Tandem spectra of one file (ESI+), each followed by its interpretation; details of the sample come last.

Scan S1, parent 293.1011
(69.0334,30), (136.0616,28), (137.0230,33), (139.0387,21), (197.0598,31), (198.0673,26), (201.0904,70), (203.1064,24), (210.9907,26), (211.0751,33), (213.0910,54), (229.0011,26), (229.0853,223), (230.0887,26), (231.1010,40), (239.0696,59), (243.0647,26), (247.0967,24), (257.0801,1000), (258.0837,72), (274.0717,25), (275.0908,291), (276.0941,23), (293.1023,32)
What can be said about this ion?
C15H16O6, [M+H]+: Altenuene or an isomer (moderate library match). COc1cc(O)c2c(c1)C1=CC(O)C(O)CC1(C)OC2=O. Class: Organoheterocyclic compounds > Benzopyrans. RT 0.4 min.
Fragment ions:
  293.1023 precursor
  275.0908 C15H15O5+ (H2O lost)
  257.0801 C15H13O4+ (2 H2O lost)
  239.0696 C15H11O3+ (3 H2O lost)
  231.1010 C14H15O3+ (CH2O3 lost)
  229.0853 C14H13O3+ (CH2O2 + H2O lost)
  213.0910 C14H13O2+ (CH4O4 lost)
  211.0751 C14H11O2+ (CH6O4 lost)
  203.1064 C13H15O2+ (C2H2O4 lost)
  201.0904 C13H13O2+ (C2H4O4 lost)
  197.0598 C13H9O2+ (C2H8O4 lost)
  69.0334 C4H5O+

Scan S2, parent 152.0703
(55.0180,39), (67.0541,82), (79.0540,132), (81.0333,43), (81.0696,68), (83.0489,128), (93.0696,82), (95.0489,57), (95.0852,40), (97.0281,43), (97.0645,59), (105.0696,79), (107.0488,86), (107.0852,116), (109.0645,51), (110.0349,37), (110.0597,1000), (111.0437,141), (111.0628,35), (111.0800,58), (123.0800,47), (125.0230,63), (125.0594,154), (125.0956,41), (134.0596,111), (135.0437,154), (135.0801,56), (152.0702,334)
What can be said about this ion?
The ion is C8H10NO2+. RT 0.4 min.
Fragment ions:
  152.0702 precursor
  135.0437 C8H7O2+ (NH3 lost)
  134.0596 C8H8NO+ (H2O lost)
  125.0594 C7H9O2+ (HCN lost)
  111.0437 C6H7O2+ (C2H3N lost)
  110.0597 C6H8NO+ (C2H2O lost)
  109.0645 C7H9O+ (HNCO lost)
  107.0488 C7H7O+ (CH3NO lost)
  97.0645 C6H9O+ (C2HNO lost)
  97.0281 C5H5O2+ (C3H5N lost)
  95.0489 C6H7O+ (C2H3NO lost)
  93.0696 C7H9+ (CHNO2 lost)
  83.0489 C5H7O+ (C3H3NO lost)
  81.0696 C6H9+ (C2HNO2 lost)
  81.0333 C5H5O+ (C3H5NO lost)
  79.0540 C6H7+ (C2H3NO2 lost)
  67.0541 C5H7+ (C3H3NO2 lost)

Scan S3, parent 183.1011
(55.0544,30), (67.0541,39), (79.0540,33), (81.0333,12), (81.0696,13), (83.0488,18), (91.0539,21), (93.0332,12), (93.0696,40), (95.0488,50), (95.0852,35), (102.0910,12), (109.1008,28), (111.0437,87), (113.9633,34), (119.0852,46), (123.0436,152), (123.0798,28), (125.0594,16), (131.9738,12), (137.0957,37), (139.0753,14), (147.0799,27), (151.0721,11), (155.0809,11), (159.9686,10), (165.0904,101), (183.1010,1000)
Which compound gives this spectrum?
The ion is C10H15O3+. RT 0.6 min.
Fragment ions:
  183.1010 precursor
  165.0904 C10H13O2+ (H2O lost)
  147.0799 C10H11O+ (2 H2O lost)
  139.0753 C8H11O2+ (C2H4O lost)
  137.0957 C9H13O+ (CH2O2 lost)
  125.0594 C7H9O2+ (C3H6O lost)
  123.0798 C8H11O+ (C2H4O2 lost)
  123.0436 C7H7O2+ (C3H8O lost)
  119.0852 C9H11+ (CH2O2 + H2O lost)
  111.0437 C6H7O2+ (C4H8O lost)
  109.1008 C8H13+ (C2H2O3 lost)
  95.0852 C7H11+ (C3H4O3 lost)
  95.0488 C6H7O+ (C4H8O2 lost)
  93.0696 C7H9+ (C3H6O3 lost)
  93.0332 C6H5O+ (C4H10O2 lost)
  91.0539 C7H7+ (C3H8O3 lost)
  83.0488 C5H7O+
  81.0696 C6H9+
  81.0333 C5H5O+
  79.0540 C6H7+
  67.0541 C5H7+
  55.0544 C4H7+

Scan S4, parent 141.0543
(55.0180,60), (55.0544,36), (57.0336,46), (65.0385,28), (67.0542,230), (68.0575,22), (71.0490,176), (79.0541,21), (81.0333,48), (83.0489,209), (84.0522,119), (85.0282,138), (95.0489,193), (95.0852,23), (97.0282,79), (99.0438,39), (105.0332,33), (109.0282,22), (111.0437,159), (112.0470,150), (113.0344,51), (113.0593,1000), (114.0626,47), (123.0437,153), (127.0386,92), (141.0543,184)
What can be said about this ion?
The ion is C7H9O3+. RT 0.4 min.
Fragment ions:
  141.0543 precursor
  127.0386 C6H7O3+ (CH2 lost)
  123.0437 C7H7O2+ (H2O lost)
  113.0593 C6H9O2+ (CO lost)
  111.0437 C6H7O2+ (CH2O lost)
  97.0282 C5H5O2+ (C2H4O lost)
  95.0489 C6H7O+ (CH2O2 lost)
  85.0282 C4H5O2+ (C3H4O lost)
  83.0489 C5H7O+ (C2H2O2 lost)
  81.0333 C5H5O+ (C2H4O2 lost)
  71.0490 C4H7O+ (C3H2O2 lost)
  67.0542 C5H7+ (C2H2O3 lost)
  57.0336 C3H5O+ (C4H4O2 lost)
  55.0180 C3H3O+ (C4H6O2 lost)

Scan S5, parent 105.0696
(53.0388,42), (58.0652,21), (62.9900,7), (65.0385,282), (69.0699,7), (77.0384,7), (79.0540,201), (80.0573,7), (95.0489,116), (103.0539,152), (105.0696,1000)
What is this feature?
The ion is C8H9+. RT 0.6 min.
Fragment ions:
  105.0696 precursor
  79.0540 C6H7+ (C2H2 lost)
  65.0385 C5H5+ (C3H4 lost)
  53.0388 C4H5+ (C4H4 lost)

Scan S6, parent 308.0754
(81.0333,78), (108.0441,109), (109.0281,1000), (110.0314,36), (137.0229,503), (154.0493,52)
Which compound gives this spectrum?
The ion is C14H14NO7+. RT 0.6 min.
Fragment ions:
  154.0493 C7H8NO3+
  137.0229 C7H5O3+
  109.0281 C6H5O2+
  108.0441 C6H6NO+
  81.0333 C5H5O+

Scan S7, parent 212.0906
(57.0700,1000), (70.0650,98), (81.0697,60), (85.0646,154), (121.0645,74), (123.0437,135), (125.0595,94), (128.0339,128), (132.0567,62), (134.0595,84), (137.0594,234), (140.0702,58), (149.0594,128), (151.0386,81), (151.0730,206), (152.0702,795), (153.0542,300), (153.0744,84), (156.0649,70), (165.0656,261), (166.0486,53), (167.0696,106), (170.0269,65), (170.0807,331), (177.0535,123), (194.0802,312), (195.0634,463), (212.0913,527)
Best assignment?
The ion is C10H14NO4+. RT 0.5 min.
Fragment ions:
  212.0913 precursor
  194.0802 C10H12NO3+ (H2O lost)
  177.0535 C10H9O3+ (H2O + NH3 lost)
  170.0807 C8H12NO3+ (C2H2O lost)
  167.0696 C9H11O3+ (CH3NO lost)
  166.0486 C8H8NO3+ (C2H6O lost)
  156.0649 C7H10NO3+ (C3H4O lost)
  153.0542 C8H9O3+ (C2H5NO lost)
  152.0702 C8H10NO2+ (C2H4O2 lost)
  151.0386 C8H7O3+ (C2H7NO lost)
  149.0594 C9H9O2+ (CH5NO2 lost)
  140.0702 C7H10NO2+ (C3H4O2 lost)
  137.0594 C8H9O2+ (C2H5NO2 lost)
  134.0595 C8H8NO+ (C2H6O3 lost)
  128.0339 C5H6NO3+ (C5H8O lost)
  125.0595 C7H9O2+ (C3H5NO2 lost)
  123.0437 C7H7O2+ (C3H7NO2 lost)
  121.0645 C8H9O+ (C2H5NO3 lost)
  85.0646 C5H9O+
  81.0697 C6H9+
  70.0650 C4H8N+
  57.0700 C4H9+

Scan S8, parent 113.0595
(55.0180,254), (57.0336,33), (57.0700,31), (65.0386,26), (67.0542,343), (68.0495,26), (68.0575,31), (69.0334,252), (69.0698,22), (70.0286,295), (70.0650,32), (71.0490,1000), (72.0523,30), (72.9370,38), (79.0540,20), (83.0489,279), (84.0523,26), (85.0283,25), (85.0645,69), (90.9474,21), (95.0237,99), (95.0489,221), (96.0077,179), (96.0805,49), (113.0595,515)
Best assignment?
The ion is C6H9O2+. RT 0.3 min.
Fragment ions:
  113.0595 precursor
  95.0489 C6H7O+ (H2O lost)
  85.0645 C5H9O+ (CO lost)
  83.0489 C5H7O+ (CH2O lost)
  71.0490 C4H7O+ (C2H2O lost)
  69.0334 C4H5O+ (C2H4O lost)
  67.0542 C5H7+ (CH2O2 lost)
  55.0180 C3H3O+ (C3H6O lost)

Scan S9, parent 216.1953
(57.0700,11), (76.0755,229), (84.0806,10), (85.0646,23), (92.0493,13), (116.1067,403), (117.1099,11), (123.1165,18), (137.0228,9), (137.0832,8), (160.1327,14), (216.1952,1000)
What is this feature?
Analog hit: 4-Hydroxy-1-(2-hydroxyethyl)-2,2,6,6-tetramethylpiperidine | CC1(C)CC(O)CC(C)(C)N1CCO | [M+H]+ | delta +14.0157 | +CH2. Likely C12H25NO2, observed as [M+H]+. The link is tentative. RT 0.3 min.
Fragment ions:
  216.1952 precursor
  123.1165 C9H15+ (C3H11NO2 lost)
  116.1067 C6H14NO+
  85.0646 C5H9O+
  84.0806 C5H10N+
  76.0755 C3H10NO+
  57.0700 C4H9+

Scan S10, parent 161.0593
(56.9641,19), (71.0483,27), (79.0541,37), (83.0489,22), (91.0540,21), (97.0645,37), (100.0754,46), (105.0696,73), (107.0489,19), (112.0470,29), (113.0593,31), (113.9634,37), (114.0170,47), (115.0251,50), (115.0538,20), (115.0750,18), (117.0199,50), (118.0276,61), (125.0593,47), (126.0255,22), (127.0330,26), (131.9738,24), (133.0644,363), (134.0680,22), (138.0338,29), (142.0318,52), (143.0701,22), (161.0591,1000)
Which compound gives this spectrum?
The ion is C10H9O2+. RT 0.5 min.
Fragment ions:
  161.0591 precursor
  133.0644 C9H9O+ (CO lost)
  115.0538 C9H7+ (CH2O2 lost)
  107.0489 C7H7O+ (C3H2O lost)
  105.0696 C8H9+ (C2O2 lost)
  91.0540 C7H7+ (C3H2O2 lost)
  79.0541 C6H7+ (C4H2O2 lost)

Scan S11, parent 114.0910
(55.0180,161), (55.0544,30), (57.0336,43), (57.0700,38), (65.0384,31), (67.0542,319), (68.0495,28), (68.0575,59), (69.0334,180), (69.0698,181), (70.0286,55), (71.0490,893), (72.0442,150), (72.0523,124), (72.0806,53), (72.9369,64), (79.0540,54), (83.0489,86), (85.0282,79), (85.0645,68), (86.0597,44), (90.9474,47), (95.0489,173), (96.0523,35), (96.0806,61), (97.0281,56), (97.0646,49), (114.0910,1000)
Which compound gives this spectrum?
The ion is C6H12NO+. RT 0.4 min.
Fragment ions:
  114.0910 precursor
  97.0646 C6H9O+ (NH3 lost)
  96.0806 C6H10N+ (H2O lost)
  86.0597 C4H8NO+ (C2H4 lost)
  85.0645 C5H9O+ (CH3N lost)
  83.0489 C5H7O+ (CH5N lost)
  79.0540 C6H7+ (H2O + NH3 lost)
  72.0806 C4H10N+ (C2H2O lost)
  72.0442 C3H6NO+ (C3H6 lost)
  71.0490 C4H7O+ (C2H5N lost)
  70.0286 C3H4NO+ (C3H8 lost)
  69.0698 C5H9+ (CH3NO lost)
  69.0334 C4H5O+ (C2H7N lost)
  67.0542 C5H7+ (CH5NO lost)
  57.0700 C4H9+ (C2H3NO lost)
  57.0336 C3H5O+ (C3H7N lost)
  55.0180 C3H3O+ (C3H9N lost)
Candidates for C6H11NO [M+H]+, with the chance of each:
  Caprolactam, OC1=NCCCCC1: 33%
  none of these: 67%

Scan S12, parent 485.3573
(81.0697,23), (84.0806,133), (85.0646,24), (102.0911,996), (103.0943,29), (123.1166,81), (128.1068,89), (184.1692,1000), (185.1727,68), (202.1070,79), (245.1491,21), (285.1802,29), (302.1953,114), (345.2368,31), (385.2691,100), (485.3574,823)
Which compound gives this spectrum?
Likely formula C26H48N2O6 ([M+H]+, ion C26H49N2O6+). Likely class: Piperidines. RT 0.3 min.
Fragment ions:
  485.3574 precursor
  385.2691 C20H37N2O5+
  302.1953 C15H28NO5+
  202.1070 C9H16NO4+
  184.1692 C11H22NO+
  128.1068 C7H14NO+
  123.1166 C9H15+
  102.0911 C5H12NO+
  84.0806 C5H10N+
Candidates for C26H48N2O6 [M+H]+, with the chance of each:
  CC1(C)CC(OC(=O)CCC(=O)OC2CC(C)(C)N(CCO)C(C)(C)C2)CC(C)(C)N1CCO: 49%
  CCON1C(C)(C)CC(OC(=O)CCC(=O)OC2CC(C)(C)N(OCC)C(C)(C)C2)CC1(C)C: 5%
  none of these: 46%

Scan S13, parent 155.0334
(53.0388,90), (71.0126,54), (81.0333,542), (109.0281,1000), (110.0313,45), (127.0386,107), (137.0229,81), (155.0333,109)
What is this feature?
The ion is C7H7O4+. RT 0.6 min.
Fragment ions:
  155.0333 precursor
  137.0229 C7H5O3+ (H2O lost)
  127.0386 C6H7O3+ (CO lost)
  109.0281 C6H5O2+ (CH2O2 lost)
  81.0333 C5H5O+ (C2H2O3 lost)
  71.0126 C3H3O2+ (C4H4O2 lost)
  53.0388 C4H5+

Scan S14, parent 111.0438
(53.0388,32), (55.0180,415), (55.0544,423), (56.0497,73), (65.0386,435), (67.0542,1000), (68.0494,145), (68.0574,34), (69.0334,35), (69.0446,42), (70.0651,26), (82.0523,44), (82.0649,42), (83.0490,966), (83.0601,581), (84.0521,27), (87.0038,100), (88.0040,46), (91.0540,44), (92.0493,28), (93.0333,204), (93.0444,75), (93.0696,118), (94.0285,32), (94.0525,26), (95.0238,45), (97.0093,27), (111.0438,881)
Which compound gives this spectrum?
The ion is C6H7O2+. RT 0.3 min.
Fragment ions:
  111.0438 precursor
  93.0333 C6H5O+ (H2O lost)
  83.0490 C5H7O+ (CO lost)
  67.0542 C5H7+ (CO2 lost)
  65.0386 C5H5+ (CH2O2 lost)
  55.0544 C4H7+ (C2O2 lost)
  55.0180 C3H3O+ (C3H4O lost)

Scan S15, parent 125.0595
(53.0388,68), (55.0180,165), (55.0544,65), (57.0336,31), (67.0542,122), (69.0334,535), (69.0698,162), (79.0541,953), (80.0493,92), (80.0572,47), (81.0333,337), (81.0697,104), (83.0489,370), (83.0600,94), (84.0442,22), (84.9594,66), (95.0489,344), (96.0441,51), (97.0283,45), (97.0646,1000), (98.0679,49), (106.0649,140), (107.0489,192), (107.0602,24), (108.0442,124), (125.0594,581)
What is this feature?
The ion is C7H9O2+. RT 0.3 min.
Fragment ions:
  125.0594 precursor
  107.0489 C7H7O+ (H2O lost)
  97.0646 C6H9O+ (CO lost)
  97.0283 C5H5O2+ (C2H4 lost)
  95.0489 C6H7O+ (CH2O lost)
  83.0489 C5H7O+ (C2H2O lost)
  81.0697 C6H9+ (CO2 lost)
  81.0333 C5H5O+ (C2H4O lost)
  79.0541 C6H7+ (CH2O2 lost)
  69.0698 C5H9+ (C2O2 lost)
  69.0334 C4H5O+ (C3H4O lost)
  67.0542 C5H7+ (C2H2O2 lost)
  55.0544 C4H7+ (C3H2O2 lost)
  55.0180 C3H3O+ (C4H6O lost)
  53.0388 C4H5+ (C3H4O2 lost)

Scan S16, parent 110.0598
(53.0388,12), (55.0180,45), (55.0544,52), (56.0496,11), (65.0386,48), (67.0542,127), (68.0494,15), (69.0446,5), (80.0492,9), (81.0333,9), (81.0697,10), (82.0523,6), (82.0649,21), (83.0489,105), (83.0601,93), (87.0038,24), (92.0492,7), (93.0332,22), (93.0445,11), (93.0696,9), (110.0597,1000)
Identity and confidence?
The ion is C6H8NO+. RT 0.3 min.
Fragment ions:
  110.0597 precursor
  93.0332 C6H5O+ (NH3 lost)
  92.0492 C6H6N+ (H2O lost)
  83.0489 C5H7O+ (HCN lost)
  82.0649 C5H8N+ (CO lost)
  81.0333 C5H5O+ (CH3N lost)
  80.0492 C5H6N+ (CH2O lost)
  68.0494 C4H6N+ (C2H2O lost)
  67.0542 C5H7+ (HNCO lost)
  65.0386 C5H5+ (CH3NO lost)
  56.0496 C3H6N+ (C3H2O lost)
  55.0544 C4H7+ (C2HNO lost)
  55.0180 C3H3O+ (C3H5N lost)
  53.0388 C4H5+ (C2H3NO lost)

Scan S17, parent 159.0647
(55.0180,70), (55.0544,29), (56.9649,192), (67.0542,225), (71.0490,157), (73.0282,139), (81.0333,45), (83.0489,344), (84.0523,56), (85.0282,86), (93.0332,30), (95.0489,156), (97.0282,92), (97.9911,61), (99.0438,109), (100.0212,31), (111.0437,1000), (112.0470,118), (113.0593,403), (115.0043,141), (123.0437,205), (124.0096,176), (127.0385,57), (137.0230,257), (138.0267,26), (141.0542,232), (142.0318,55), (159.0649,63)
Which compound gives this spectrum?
Likely formula C7H10O4 ([M+H]+, ion C7H11O4+). RT 0.4 min.
Fragment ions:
  159.0649 precursor
  141.0542 C7H9O3+ (H2O lost)
  127.0385 C6H7O3+ (CH4O lost)
  123.0437 C7H7O2+ (2 H2O lost)
  113.0593 C6H9O2+ (CH2O2 lost)
  111.0437 C6H7O2+ (CH4O2 lost)
  99.0438 C5H7O2+ (C2H4O2 lost)
  97.0282 C5H5O2+ (C2H6O2 lost)
  95.0489 C6H7O+ (CH2O2 + H2O lost)
  85.0282 C4H5O2+ (C3H6O2 lost)
  83.0489 C5H7O+ (C2H4O3 lost)
  81.0333 C5H5O+ (C2H6O3 lost)
  73.0282 C3H5O2+ (C4H6O2 lost)
  71.0490 C4H7O+ (C3H4O3 lost)
  67.0542 C5H7+ (C2H4O4 lost)
  55.0180 C3H3O+

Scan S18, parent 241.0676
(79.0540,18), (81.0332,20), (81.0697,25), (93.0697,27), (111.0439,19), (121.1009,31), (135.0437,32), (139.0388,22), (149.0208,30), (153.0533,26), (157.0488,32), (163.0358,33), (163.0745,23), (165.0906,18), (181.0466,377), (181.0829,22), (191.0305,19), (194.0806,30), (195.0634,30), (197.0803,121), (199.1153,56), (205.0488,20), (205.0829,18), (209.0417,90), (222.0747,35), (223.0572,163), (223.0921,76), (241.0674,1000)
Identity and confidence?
The ion is C9H14NaO6+. RT 0.5 min.
Fragment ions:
  241.0674 precursor
  223.0572 C9H12NaO5+ (H2O lost)
  209.0417 C8H10NaO5+ (CH4O lost)
  181.0466 C7H10NaO4+ (C2H4O2 lost)
  163.0358 C7H8NaO3+ (C2H6O3 lost)
  157.0488 C7H9O4+ (C2H5NaO2 lost)
  153.0533 C8H9O3+ (CH5NaO3 lost)
  149.0208 C6H6NaO3+ (C3H8O3 lost)
  139.0388 C7H7O3+
  135.0437 C8H7O2+
  111.0439 C6H7O2+
  93.0697 C7H9+
  81.0697 C6H9+
  81.0332 C5H5O+
  79.0540 C6H7+
Candidates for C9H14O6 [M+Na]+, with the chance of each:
  triacetin, CC(=O)OCC(COC(C)=O)OC(C)=O: 10%
  none of these: 90%

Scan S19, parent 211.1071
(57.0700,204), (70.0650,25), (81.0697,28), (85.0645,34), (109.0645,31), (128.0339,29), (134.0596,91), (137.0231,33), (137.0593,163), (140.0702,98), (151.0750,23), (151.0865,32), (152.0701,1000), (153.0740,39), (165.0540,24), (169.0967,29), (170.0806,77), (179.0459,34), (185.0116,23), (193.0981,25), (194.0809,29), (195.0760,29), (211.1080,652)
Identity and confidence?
The ion is C10H15N2O3+. RT 0.4 min.
Fragment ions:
  211.1080 precursor
  170.0806 C8H12NO3+ (C2H3N lost)
  152.0701 C8H10NO2+ (C2H5NO lost)
  140.0702 C7H10NO2+ (C3H5NO lost)
  137.0593 C8H9O2+ (C2H6N2O lost)
  134.0596 C8H8NO+ (C2H7NO2 lost)
  57.0700 C4H9+
Candidates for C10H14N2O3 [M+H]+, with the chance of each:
  CC(=O)NCc1c(CO)cnc(C)c1O: 14%
  CC(=O)NCc1c(O)c(=O)cc(C)n1C: 5%
  none of these: 81%

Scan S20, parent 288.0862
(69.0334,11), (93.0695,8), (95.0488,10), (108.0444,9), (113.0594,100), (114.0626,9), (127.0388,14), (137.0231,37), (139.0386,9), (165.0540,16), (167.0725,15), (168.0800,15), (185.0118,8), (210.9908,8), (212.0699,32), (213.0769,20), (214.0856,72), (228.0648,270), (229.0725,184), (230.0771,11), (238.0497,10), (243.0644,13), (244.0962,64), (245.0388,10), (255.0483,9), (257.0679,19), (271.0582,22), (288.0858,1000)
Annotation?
The ion is C15H14NO5+. RT 0.5 min.
Fragment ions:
  288.0858 precursor
  244.0962 C14H14NO3+ (CO2 lost)
  243.0644 C14H11O4+ (CH3NO lost)
  229.0725 C13H11NO3+•
  228.0648 C13H10NO3+ (C2H4O2 lost)
  214.0856 C13H12NO2+ (C2H2O3 lost)
  212.0699 C13H10NO2+ (C2H4O3 lost)
  168.0800 C12H10N+
  165.0540 C9H9O3+
  137.0231 C7H5O3+
  127.0388 C6H7O3+
  113.0594 C6H9O2+

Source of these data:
Sample origin: Alternaria
Instrument: Q Exactive
Sample: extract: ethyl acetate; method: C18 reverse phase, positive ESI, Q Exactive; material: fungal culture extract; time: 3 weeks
Title: Chemical and Genetic Fungal Diversity
MassIVE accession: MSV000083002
